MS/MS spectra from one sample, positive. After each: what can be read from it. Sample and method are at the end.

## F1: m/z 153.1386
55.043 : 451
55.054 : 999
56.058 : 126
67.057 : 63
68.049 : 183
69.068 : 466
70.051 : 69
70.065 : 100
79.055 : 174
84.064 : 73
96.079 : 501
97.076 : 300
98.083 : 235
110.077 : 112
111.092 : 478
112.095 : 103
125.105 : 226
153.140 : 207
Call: Level 3: C9H16N2 | [M+H]+ | 1,8-Diazabicyclo[5.4.0]undec-7-ene or isomer | C1CCC2=NCCCN2CC1. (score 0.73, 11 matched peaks). Retention time: 5.5 min.
Fragment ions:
  m/z 55.054 C4H7+
  m/z 68.049 C4H6N+
  m/z 69.068 C5H9+
  m/z 79.055 C6H7+
  m/z 96.079 C6H10N+
  m/z 97.076 C5H9N2+
  m/z 111.092 C6H11N2+
  m/z 153.140 C9H17N2+ precursor

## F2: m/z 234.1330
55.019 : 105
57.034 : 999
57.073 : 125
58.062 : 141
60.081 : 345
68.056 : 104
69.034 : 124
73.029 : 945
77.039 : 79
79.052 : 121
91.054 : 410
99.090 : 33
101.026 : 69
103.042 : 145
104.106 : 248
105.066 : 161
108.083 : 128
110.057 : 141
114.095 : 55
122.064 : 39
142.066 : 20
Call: Ion formula C10H20NO5+; adduct and structure open. (p = 1.00). Retention time: 4.2 min.
Possible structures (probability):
  C[N+](C)(C)CCOC(=O)C(O)CCC(=O)O as [M]+ (in silico) (0.09)
  Hydroxypropionylcarnitine, C[N+](C)(C)CC(CC(=O)[O-])OC(=O)CCO as [M+H]+ (0.06)
  something else (0.85)
Fragment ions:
  m/z 57.034 C3H5O+
  m/z 60.081 C3H10N+
  m/z 69.034 C4H5O+
  m/z 73.029 C3H5O2+
  m/z 77.039 C6H5+
  m/z 91.054 C7H7+
  m/z 104.106 C5H14NO+

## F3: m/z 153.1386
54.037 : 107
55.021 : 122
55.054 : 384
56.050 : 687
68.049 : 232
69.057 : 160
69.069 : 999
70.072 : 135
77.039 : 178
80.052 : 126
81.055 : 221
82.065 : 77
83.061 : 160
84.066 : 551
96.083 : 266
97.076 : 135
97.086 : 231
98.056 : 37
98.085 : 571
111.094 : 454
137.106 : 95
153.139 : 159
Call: Ion formula C9H17N2+; adduct and structure open. (p = 0.99). Retention time: 5.6 min.
Fragment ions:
  m/z 55.054 C4H7+
  m/z 56.050 C3H6N+
  m/z 68.049 C4H6N+
  m/z 69.069 C5H9+
  m/z 77.039 C6H5+
  m/z 82.065 C5H8N+
  m/z 83.061 C4H7N2+
  m/z 97.076 C5H9N2+
  m/z 137.106 C8H13N2+
  m/z 153.139 C9H17N2+ precursor

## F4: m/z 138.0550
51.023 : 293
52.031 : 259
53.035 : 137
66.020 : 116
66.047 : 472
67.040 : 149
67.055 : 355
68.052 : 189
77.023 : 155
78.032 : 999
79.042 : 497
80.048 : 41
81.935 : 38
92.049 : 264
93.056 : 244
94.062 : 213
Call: Ion formula C7H8NO2+; adduct and structure open. (p = 1.00). Retention time: 4.2 min.
Fragment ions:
  m/z 51.023 C4H3+
  m/z 67.055 C5H7+
  m/z 78.032 C5H4N+
  m/z 92.049 C6H6N+

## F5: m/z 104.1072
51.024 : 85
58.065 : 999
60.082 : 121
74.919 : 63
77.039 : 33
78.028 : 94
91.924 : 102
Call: Ion formula C5H14NO+; adduct and structure open. (p = 1.00). Retention time: 5.7 min.
Fragment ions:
  m/z 58.065 C3H8N+
  m/z 60.082 C3H10N+

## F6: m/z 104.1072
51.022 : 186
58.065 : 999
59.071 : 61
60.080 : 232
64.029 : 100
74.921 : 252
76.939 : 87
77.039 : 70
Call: Ion formula C5H14NO+; adduct and structure open. (p = 1.00). Retention time: 4.3 min.
Fragment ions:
  m/z 58.065 C3H8N+
  m/z 60.080 C3H10N+

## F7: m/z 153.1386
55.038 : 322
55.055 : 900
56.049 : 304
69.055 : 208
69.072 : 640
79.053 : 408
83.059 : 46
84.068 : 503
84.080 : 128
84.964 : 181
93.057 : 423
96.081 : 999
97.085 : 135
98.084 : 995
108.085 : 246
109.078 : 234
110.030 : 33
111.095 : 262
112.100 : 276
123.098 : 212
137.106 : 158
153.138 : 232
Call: Ion formula C9H17N2+; adduct and structure open. (p = 0.99). Retention time: 5.4 min.
Fragment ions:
  m/z 55.055 C4H7+
  m/z 56.049 C3H6N+
  m/z 79.053 C6H7+
  m/z 84.080 C5H10N+
  m/z 96.081 C6H10N+
  m/z 137.106 C8H13N2+
  m/z 153.138 C9H17N2+ precursor

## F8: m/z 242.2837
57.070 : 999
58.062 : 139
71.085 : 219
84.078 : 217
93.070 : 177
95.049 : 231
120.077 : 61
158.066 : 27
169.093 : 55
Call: Ion formula C16H36N+; adduct and structure open. Class: Organonitrogen compounds. (p = 1.00). Retention time: 5.7 min.
Fragment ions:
  m/z 57.070 C4H9+
  m/z 71.085 C5H11+

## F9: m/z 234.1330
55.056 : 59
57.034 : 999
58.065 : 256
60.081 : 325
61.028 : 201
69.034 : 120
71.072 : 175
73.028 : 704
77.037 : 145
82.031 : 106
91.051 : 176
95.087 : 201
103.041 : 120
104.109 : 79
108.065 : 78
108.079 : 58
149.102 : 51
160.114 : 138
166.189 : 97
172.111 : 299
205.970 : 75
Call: Ion formula C10H20NO5+; adduct and structure open. (p = 1.00). Retention time: 4.4 min.
Possible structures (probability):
  C[N+](C)(C)CCOC(=O)C(O)CCC(=O)O as [M]+ (in silico) (0.09)
  Hydroxypropionylcarnitine, C[N+](C)(C)CC(CC(=O)[O-])OC(=O)CCO as [M+H]+ (0.06)
  something else (0.85)
Fragment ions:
  m/z 55.056 C4H7+
  m/z 57.034 C3H5O+
  m/z 58.065 C3H8N+
  m/z 60.081 C3H10N+
  m/z 61.028 C2H5O2+
  m/z 69.034 C4H5O+
  m/z 73.028 C3H5O2+
  m/z 108.065 C3H10NO3+
  m/z 108.079 C7H10N+

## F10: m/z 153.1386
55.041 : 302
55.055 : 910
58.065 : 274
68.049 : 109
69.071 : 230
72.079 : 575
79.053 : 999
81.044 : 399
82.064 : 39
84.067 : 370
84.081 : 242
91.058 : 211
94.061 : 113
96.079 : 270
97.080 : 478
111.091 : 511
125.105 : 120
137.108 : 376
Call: Ion formula C9H17N2+; adduct and structure open. Class: Azepanes. (p = 1.00). Retention time: 5.0 min.
Fragment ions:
  m/z 55.055 C4H7+
  m/z 58.065 C3H8N+
  m/z 68.049 C4H6N+
  m/z 69.071 C5H9+
  m/z 79.053 C6H7+
  m/z 81.044 C4H5N2+
  m/z 84.081 C5H10N+
  m/z 96.079 C6H10N+
  m/z 111.091 C6H11N2+
  m/z 137.108 C8H13N2+

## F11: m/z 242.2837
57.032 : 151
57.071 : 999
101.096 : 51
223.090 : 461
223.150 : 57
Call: Ion formula C16H36N+; adduct and structure open. (p = 1.00). Retention time: 5.6 min.
Fragment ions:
  m/z 57.071 C4H9+

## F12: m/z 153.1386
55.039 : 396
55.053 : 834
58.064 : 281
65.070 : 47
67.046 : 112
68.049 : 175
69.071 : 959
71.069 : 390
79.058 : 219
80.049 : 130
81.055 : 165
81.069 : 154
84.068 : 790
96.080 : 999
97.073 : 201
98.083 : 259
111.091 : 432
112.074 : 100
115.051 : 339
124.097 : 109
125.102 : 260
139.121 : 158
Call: Ion formula C9H17N2+; adduct and structure open. (p = 0.99). Retention time: 5.3 min.
Fragment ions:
  m/z 55.053 C4H7+
  m/z 58.064 C3H8N+
  m/z 68.049 C4H6N+
  m/z 69.071 C5H9+
  m/z 80.049 C5H6N+
  m/z 81.069 C6H9+
  m/z 96.080 C6H10N+
  m/z 111.091 C6H11N2+

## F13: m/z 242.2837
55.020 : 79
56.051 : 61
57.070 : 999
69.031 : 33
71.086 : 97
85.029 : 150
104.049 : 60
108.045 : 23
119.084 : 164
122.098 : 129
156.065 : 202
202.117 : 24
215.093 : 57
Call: Ion formula C16H36N+; adduct and structure open. (p = 0.98). Retention time: 4.3 min.
Fragment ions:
  m/z 57.070 C4H9+
  m/z 71.086 C5H11+

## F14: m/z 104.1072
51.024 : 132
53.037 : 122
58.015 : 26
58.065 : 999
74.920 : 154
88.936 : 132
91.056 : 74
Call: Ion formula C5H14NO+; adduct and structure open. (p = 1.00). Retention time: 4.7 min.
Fragment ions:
  m/z 58.065 C3H8N+

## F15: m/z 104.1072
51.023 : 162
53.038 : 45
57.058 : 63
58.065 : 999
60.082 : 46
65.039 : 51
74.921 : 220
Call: Ion formula C5H14NO+; adduct and structure open. May be an in-source fragment. (p = 1.00). Retention time: 4.2 min.
Fragment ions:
  m/z 53.038 C4H5+
  m/z 58.065 C3H8N+

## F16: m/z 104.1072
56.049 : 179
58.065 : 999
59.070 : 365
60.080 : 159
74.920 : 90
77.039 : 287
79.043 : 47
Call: Ion formula C5H14NO+; adduct and structure open. (p = 1.00). Retention time: 5.2 min.
Fragment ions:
  m/z 56.049 C3H6N+
  m/z 58.065 C3H8N+
  m/z 60.080 C3H10N+

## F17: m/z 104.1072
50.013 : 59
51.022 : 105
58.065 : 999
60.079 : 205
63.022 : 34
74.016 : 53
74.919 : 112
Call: Ion formula C5H14NO+; adduct and structure open. Class: Organonitrogen compounds. May be an in-source fragment. (p = 1.00). Retention time: 5.5 min.
Fragment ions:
  m/z 58.065 C3H8N+
  m/z 60.079 C3H10N+

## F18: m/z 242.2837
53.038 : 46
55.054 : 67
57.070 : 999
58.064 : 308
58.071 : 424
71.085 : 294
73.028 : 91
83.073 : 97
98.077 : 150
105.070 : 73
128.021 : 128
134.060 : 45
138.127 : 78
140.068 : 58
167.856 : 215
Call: Ion formula C16H36N+; adduct and structure open. (p = 1.00). Retention time: 4.4 min.
Fragment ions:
  m/z 55.054 C4H7+
  m/z 57.070 C4H9+
  m/z 58.064 C3H8N+
  m/z 71.085 C5H11+

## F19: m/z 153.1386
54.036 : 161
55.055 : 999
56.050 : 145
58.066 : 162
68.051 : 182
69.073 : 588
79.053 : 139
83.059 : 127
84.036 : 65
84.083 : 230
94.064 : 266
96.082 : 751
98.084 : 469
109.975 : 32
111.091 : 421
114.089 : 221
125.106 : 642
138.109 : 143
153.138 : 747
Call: Ion formula C9H17N2+; adduct and structure open. (p = 1.00). Retention time: 5.3 min.
Fragment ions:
  m/z 55.055 C4H7+
  m/z 56.050 C3H6N+
  m/z 58.066 C3H8N+
  m/z 79.053 C6H7+
  m/z 83.059 C4H7N2+
  m/z 94.064 C6H8N+
  m/z 111.091 C6H11N2+
  m/z 125.106 C7H13N2+
  m/z 153.138 C9H17N2+ precursor

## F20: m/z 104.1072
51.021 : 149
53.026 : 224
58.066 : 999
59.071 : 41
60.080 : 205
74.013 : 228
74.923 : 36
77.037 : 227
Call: Ion formula C5H14NO+; adduct and structure open. (p = 1.00). Retention time: 4.7 min.
Fragment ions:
  m/z 58.066 C3H8N+
  m/z 60.080 C3H10N+

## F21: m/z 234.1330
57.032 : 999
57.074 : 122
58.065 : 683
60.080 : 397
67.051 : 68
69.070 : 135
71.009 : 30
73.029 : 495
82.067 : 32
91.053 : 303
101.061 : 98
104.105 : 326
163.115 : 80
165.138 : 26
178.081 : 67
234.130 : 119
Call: Ion formula C10H20NO5+; adduct and structure open. (p = 1.00). Retention time: 4.4 min.
Possible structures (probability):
  C[N+](C)(C)CCOC(=O)C(O)CCC(=O)O as [M]+ (in silico) (0.09)
  Hydroxypropionylcarnitine, C[N+](C)(C)CC(CC(=O)[O-])OC(=O)CCO as [M+H]+ (0.06)
  something else (0.85)
Fragment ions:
  m/z 57.032 C3H5O+
  m/z 58.065 C3H8N+
  m/z 60.080 C3H10N+
  m/z 69.070 C5H9+
  m/z 73.029 C3H5O2+
  m/z 91.053 C7H7+
  m/z 101.061 C5H9O2+

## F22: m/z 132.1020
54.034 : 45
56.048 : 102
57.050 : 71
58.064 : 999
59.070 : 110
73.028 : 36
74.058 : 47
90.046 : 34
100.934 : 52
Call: Ion formula C6H14NO2+; adduct and structure open. (p = 1.00). Retention time: 4.1 min.
Possible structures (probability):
  Beta-alanine betaine, C[N+](C)(C)CCC(=O)[O-] as [M]+ (0.26)
  Alanine betaine, CC(C(=O)[O-])[N+](C)(C)C as [M+H]+ (0.06)
  (3-hydroxy-2-oxopropyl)-trimethylazanium, C[N+](C)(C)CC(=O)CO as [M]+ (0.06)
  (2-methoxy-2-oxoethyl)-trimethylazanium, COC(=O)C[N+](C)(C)C as [M]+ (0.04)
  something else (0.58)
Fragment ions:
  m/z 54.034 C3H4N+
  m/z 56.048 C3H6N+
  m/z 58.064 C3H8N+

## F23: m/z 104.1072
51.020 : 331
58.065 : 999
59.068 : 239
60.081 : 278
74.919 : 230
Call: Ion formula C5H14NO+; adduct and structure open. (p = 1.00). Retention time: 5.3 min.
Fragment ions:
  m/z 58.065 C3H8N+
  m/z 60.081 C3H10N+

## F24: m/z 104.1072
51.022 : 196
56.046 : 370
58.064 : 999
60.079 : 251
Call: Ion formula C5H14NO+; adduct and structure open. (p = 1.00). Retention time: 5.4 min.
Fragment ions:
  m/z 58.064 C3H8N+

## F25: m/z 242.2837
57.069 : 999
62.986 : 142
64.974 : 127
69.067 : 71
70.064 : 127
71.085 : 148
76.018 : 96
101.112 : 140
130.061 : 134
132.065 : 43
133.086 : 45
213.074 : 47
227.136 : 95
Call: Ion formula C16H36N+; adduct and structure open. Class: Organonitrogen compounds. (p = 1.00). Retention time: 4.4 min.
Fragment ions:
  m/z 57.069 C4H9+
  m/z 71.085 C5H11+

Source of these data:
Species named by the depositors: Marine sponges, algae and tunicates
Study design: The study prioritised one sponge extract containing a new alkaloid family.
Material: marine sponge n-BuOH extract
Method: UPLC-QTOF MS/MS, Agilent 6545
Extract: n-BuOH partition of EtOH extract
Dataset: Marine Specimens Lab
